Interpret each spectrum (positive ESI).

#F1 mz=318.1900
**33-100%** 99.044 [C5H7O2+]; 157.086 [C8H13O3+]; 97.065 [C6H9O+]; 115.075 [C6H11O2+]
**8-33%** 318.189 [precursor]; 113.060 [C6H9O2+]; 101.060 [C5H9O2+]; 141.091 [C8H13O2+]; 123.081 [C8H11O+]
**0-8%** 125.060 [C7H9O2+]
What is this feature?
Ion C15H28NO6+, likely [M+NH4]+ of C15H24O6; structure open. Estimated probability 0.93. Retention time: 14.7 min.

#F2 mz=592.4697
**33-100%** 104.107 [C5H14NO+]; 592.470 [precursor]
**8-33%** 184.073 [C5H15NO4P+]
**0-8%** 125.000
Identity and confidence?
[M+H]+ of LPC O-24:1, C32H66NO6P. Estimated probability 0.94. Retention time: 14.7 min.

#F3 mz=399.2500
**33-100%** 199.073 [C6H16O5P+]; 299.162 [C12H28O6P+]
**8-33%** 143.010 [C2H8O5P+]; 101.096 [C6H13O+]
**0-8%** 381.315; 267.120; 353.321; 98.984 [H4O4P+]; 243.099 [C8H20O6P+]; 123.042
Annotation?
Tentative: Tri(butoxyethyl)phosphate (C18H39O7P, [M+H]+), CCCCOCCOP(=O)(OCCOCCCC)OCCOCCCC, or a close isomer. Class: Organic acids and derivatives / Organic phosphoric acids and derivatives. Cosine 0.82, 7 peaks. Retention time: 10.9 min.

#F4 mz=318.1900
**33-100%** 99.044 [C5H7O2+]; 157.086 [C8H13O3+]; 97.065 [C6H9O+]; 115.075 [C6H11O2+]
**8-33%** 318.190 [precursor]; 113.060 [C6H9O2+]; 101.060 [C5H9O2+]; 141.091 [C8H13O2+]; 123.081 [C8H11O+]
**0-8%** 127.075 [C7H11O2+]
Identity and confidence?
Ion C15H28NO6+, likely [M+NH4]+ of C15H24O6; structure open. Estimated probability 0.93. Retention time: 14.9 min.

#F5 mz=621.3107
**33-100%** 509.186 [C25H35O7P2+]; 621.311 [precursor]; 279.115 [C15H20O3P+]; 453.123 [C21H27O7P2+]; 271.206 [C19H27O+]; 223.052 [C11H12O3P+]
**8-33%** 335.178 [C19H28O3P+]; 215.143 [C15H19O+]; 433.154 [C19H31O7P2+]; 565.248 [C29H43O7P2+ loss of C4H8]
Identity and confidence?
Ion C33H51O7P2+, likely [M+H]+ of C33H50O7P2; structure open. Likely class: Benzene and substituted derivatives. Estimated probability 0.96. Retention time: 12.2 min.
Structure candidates for C33H50O7P2 [M+H]+, most likely first: CC(C)(C)c1ccc(OP2OCC3(CO2)COP(=O)(Oc2ccc(C(C)(C)C)cc2C(C)(C)C)OC3)c(C(C)(C)C)c1: 0.30; CC(C)(C)c1ccc(OP2(=O)OCC3(CO2)COP(=O)(c2ccc(C(C)(C)C)cc2C(C)(C)C)OC3)c(C(C)(C)C)c1 (in silico): 0.04; none of these: 0.66

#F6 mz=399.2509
**33-100%** 199.073 [C6H16O5P+]
**8-33%** 299.162 [C12H28O6P+]; 143.010 [C2H8O5P+]; 101.096 [C6H13O+]; 98.984 [H4O4P+]
**0-8%** 381.315; 267.120; 123.042; 213.055; 125.000 [C2H6O4P+]
What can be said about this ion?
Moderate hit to Tri(butoxyethyl)phosphate, CCCCOCCOP(=O)(OCCOCCCC)OCCOCCCC; C18H39O7P as [M+H]+. The formula is firmer than the structure. Class: Organic acids and derivatives > Organic phosphoric acids and derivatives. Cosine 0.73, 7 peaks. Retention time: 14.5 min.

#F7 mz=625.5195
**33-100%** 625.519 [precursor]; 339.289 [C21H39O3+]; 95.085 [C7H11+]; 119.086 [C9H11+]; 109.101 [C8H13+]; 91.054 [C7H7+]
**8-33%** 131.086 [C10H11+]; 105.070 [C8H9+]; 133.101 [C10H13+]; 121.101 [C9H13+]
Which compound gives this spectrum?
Ion C41H69O4+, likely [M+H-H2O]+ of C41H70O5; structure open. Likely class: Glycerolipids. Estimated probability 0.98. Retention time: 15.2 min.

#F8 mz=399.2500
**33-100%** 199.073 [C6H16O5P+]
**8-33%** 299.162 [C12H28O6P+]; 143.010 [C2H8O5P+]; 101.096 [C6H13O+]
**0-8%** 381.316; 98.984 [H4O4P+]; 267.120; 243.100 [C8H20O6P+]; 123.042; 125.000 [C2H6O4P+]
Best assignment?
C18H39O7P, [M+H]+: Tri(butoxyethyl)phosphate or an isomer (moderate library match). CCCCOCCOP(=O)(OCCOCCCC)OCCOCCCC. Compound class: Organic acids and derivatives > Organic phosphoric acids and derivatives. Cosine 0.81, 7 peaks. Retention time: 13.1 min.

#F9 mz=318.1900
**33-100%** 99.044 [C5H7O2+]; 157.086 [C8H13O3+]; 97.065 [C6H9O+]; 115.075 [C6H11O2+]
**8-33%** 318.190 [precursor]; 113.059 [C6H9O2+]; 101.059 [C5H9O2+]; 141.091 [C8H13O2+]
**0-8%** 169.086 [C9H13O3+]; 95.085 [C7H11+]
Identity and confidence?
Ion C15H28NO6+, likely [M+NH4]+ of C15H24O6; structure open. Estimated probability 0.93. Retention time: 14.4 min.

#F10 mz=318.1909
**33-100%** 99.044 [C5H7O2+]; 97.065 [C6H9O+]; 157.086 [C8H13O3+]; 115.075 [C6H11O2+]
**8-33%** 101.060 [C5H9O2+]; 113.060 [C6H9O2+]; 123.081 [C8H11O+]
**0-8%** 141.091 [C8H13O2+]; 95.085 [C7H11+]; 127.075 [C7H11O2+]
Which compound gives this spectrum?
Ion C15H28NO6+, likely [M+NH4]+ of C15H24O6; structure open. Estimated probability 0.93. Retention time: 14.1 min.

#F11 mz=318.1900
**33-100%** 99.044 [C5H7O2+]; 157.086 [C8H13O3+]; 97.065 [C6H9O+]; 115.075 [C6H11O2+]
**8-33%** 318.188 [precursor]; 101.060 [C5H9O2+]; 113.060 [C6H9O2+]; 123.080 [C8H11O+]; 141.091 [C8H13O2+]
**0-8%** 109.065 [C7H9O+]
Which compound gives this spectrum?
Ion C15H28NO6+, likely [M+NH4]+ of C15H24O6; structure open. Estimated probability 0.93. Retention time: 14.3 min.

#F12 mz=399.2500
**33-100%** 199.073 [C6H16O5P+]; 299.162 [C12H28O6P+]
**8-33%** 143.010 [C2H8O5P+]; 101.096 [C6H13O+]
**0-8%** 381.316; 243.099 [C8H20O6P+]; 98.984 [H4O4P+]; 267.120
Identity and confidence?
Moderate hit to Tri(butoxyethyl)phosphate, CCCCOCCOP(=O)(OCCOCCCC)OCCOCCCC; C18H39O7P as [M+H]+. The formula is firmer than the structure. Compound class: Organic acids and derivatives > Organic phosphoric acids and derivatives. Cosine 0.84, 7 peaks. Retention time: 13.3 min.

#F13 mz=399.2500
**33-100%** 199.073 [C6H16O5P+]; 299.162 [C12H28O6P+]
**8-33%** 143.010 [C2H8O5P+]; 101.096 [C6H13O+]
**0-8%** 381.316; 98.984 [H4O4P+]; 243.099 [C8H20O6P+]; 267.121
Best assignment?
Formula C18H39O7P, ion [M+H]+. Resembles Tri(butoxyethyl)phosphate (CCCCOCCOP(=O)(OCCOCCCC)OCCOCCCC) but not peak for peak; possibly an isomer. Class: Organic phosphoric acids and derivatives. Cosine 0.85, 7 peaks. Retention time: 14.2 min.

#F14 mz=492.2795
**33-100%** 270.243 [C16H32NO2+]
**8-33%** 99.044 [C5H7O2+]; 97.064 [C6H9O+]; 113.060 [C6H9O2+]; 115.075 [C6H11O2+]; 131.071 [C6H11O3+]
**0-8%** 123.080 [C8H11O+]; 111.080 [C7H11O+]; 101.059 [C5H9O2+]; 95.085 [C7H11+]
What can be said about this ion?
Precursor ion composition C23H42NO10+; no structure assigned. Retention time: 13.6 min.

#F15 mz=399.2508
**33-100%** 199.073 [C6H16O5P+]
**8-33%** 299.162 [C12H28O6P+]; 143.010 [C2H8O5P+]; 101.096 [C6H13O+]; 381.316; 98.984 [H4O4P+]
**0-8%** 267.120; 353.320; 213.055; 123.042
Which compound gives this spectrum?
Formula C18H39O7P, ion [M+H]+. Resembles Tri(butoxyethyl)phosphate (CCCCOCCOP(=O)(OCCOCCCC)OCCOCCCC) but not peak for peak; possibly an isomer. Belongs to Organic acids and derivatives / Organic phosphoric acids and derivatives. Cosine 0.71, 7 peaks. Retention time: 10.6 min.

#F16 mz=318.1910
**33-100%** 99.044 [C5H7O2+]; 97.065 [C6H9O+]; 157.086 [C8H13O3+]
**8-33%** 115.075 [C6H11O2+]; 101.060 [C5H9O2+]; 276.818; 113.059 [C6H9O2+]; 123.080 [C8H11O+]; 109.065 [C7H9O+]
**0-8%** 141.091 [C8H13O2+]
Which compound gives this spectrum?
Ion C15H28NO6+, likely [M+NH4]+ of C15H24O6; structure open. Estimated probability 0.92. Retention time: 11.6 min.

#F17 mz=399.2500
**33-100%** 199.073 [C6H16O5P+]
**8-33%** 299.162 [C12H28O6P+]; 143.010 [C2H8O5P+]; 101.096 [C6H13O+]
**0-8%** 98.984 [H4O4P+]; 267.121; 381.316; 243.099 [C8H20O6P+]; 125.000 [C2H6O4P+]; 123.042
Best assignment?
Level 3: C18H39O7P | [M+H]+ | Tri(butoxyethyl)phosphate or isomer | CCCCOCCOP(=O)(OCCOCCCC)OCCOCCCC. Class: Organic acids and derivatives / Organic phosphoric acids and derivatives. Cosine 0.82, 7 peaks. Retention time: 12.7 min.

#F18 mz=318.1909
**33-100%** 99.044 [C5H7O2+]; 157.086 [C8H13O3+]; 97.065 [C6H9O+]
**8-33%** 115.075 [C6H11O2+]; 101.059 [C5H9O2+]; 113.059 [C6H9O2+]
**0-8%** 276.818; 123.080 [C8H11O+]; 141.091 [C8H13O2+]; 318.189 [precursor]
Which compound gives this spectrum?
Ion formula C15H28NO6+; adduct and structure open. Estimated probability 0.98. Retention time: 9.6 min.

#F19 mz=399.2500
**33-100%** 199.073 [C6H16O5P+]
**8-33%** 299.162 [C12H28O6P+]; 143.010 [C2H8O5P+]; 101.096 [C6H13O+]
**0-8%** 98.984 [H4O4P+]; 381.316; 111.044; 243.099 [C8H20O6P+]; 267.120; 123.042
Identity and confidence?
C18H39O7P, [M+H]+: Tri(butoxyethyl)phosphate or an isomer (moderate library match). CCCCOCCOP(=O)(OCCOCCCC)OCCOCCCC. (Organic phosphoric acids and derivatives). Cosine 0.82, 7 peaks. Retention time: 13.7 min.

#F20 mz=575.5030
**33-100%** 575.503 [precursor]; 95.085 [C7H11+]
**8-33%** 109.101 [C8H13+]; 123.117 [C9H15+]; 263.237 [C18H31O+]; 239.237 [C16H31O+]; 137.133 [C10H17+]; 121.101 [C9H13+]; 97.101 [C7H13+]; 93.070 [C7H9+]
Best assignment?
Ion formula C37H67O4+; adduct and structure open. Likely class: Glycerolipids. Estimated probability 0.99. Retention time: 15.1 min.

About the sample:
Instrument: LTQ Velos ETD
This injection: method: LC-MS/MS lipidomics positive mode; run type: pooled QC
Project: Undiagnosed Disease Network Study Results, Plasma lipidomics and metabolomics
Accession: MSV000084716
